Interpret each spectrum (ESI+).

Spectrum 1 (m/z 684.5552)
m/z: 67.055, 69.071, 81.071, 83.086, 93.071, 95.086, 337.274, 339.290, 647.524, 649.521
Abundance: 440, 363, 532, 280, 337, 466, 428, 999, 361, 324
annotation: C5H7+, C5H9+, C6H9+, C6H11+, C7H9+, C7H11+, C21H37O3+, C21H39O3+, -, C43H69O4+
ID: diacylglycerol; DG 40:7; C43H70O5; [M+NH4]+. Sum composition; the individual chains are not resolved. RT 792 s.

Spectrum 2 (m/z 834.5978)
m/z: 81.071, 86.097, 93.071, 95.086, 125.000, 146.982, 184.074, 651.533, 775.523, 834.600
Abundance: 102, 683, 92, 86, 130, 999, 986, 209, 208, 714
annotation: C6H9+, C5H12N+, C7H9+, C7H11+, -, C2H5NaO4P+, -, -, C43H77NaO8P+, C46H86NNaO8P+ precursor
ID: Composition C46H86NNaO8P+; not identified further. (p = 0.90). RT 792 s.

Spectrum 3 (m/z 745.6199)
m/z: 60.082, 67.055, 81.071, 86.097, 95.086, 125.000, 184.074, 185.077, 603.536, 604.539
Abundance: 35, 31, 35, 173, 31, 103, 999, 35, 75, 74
annotation: -, -, -, C5H12N+, -, -, -, -, -, -
ID: Lipid: SM 37:1;O2 (C42H85N2O6P, [M+H]+). RT 792 s.

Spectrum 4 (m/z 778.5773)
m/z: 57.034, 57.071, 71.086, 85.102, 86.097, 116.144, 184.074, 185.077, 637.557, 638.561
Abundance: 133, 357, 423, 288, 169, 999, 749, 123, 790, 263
annotation: C3H5O+, C4H9+, C5H11+, C6H13+, C5H12N+, C7H18N+, -, -, -, -
ID: Ion formula probably C45H81NO7P+. (p = 0.57). RT 793 s.

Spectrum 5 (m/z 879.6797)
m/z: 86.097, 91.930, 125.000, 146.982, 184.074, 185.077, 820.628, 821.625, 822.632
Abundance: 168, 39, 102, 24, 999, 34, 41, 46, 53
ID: No annotation. RT 794 s.

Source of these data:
Source: Homo sapiens
Mass spectrometer: Q-Exactive
Preparation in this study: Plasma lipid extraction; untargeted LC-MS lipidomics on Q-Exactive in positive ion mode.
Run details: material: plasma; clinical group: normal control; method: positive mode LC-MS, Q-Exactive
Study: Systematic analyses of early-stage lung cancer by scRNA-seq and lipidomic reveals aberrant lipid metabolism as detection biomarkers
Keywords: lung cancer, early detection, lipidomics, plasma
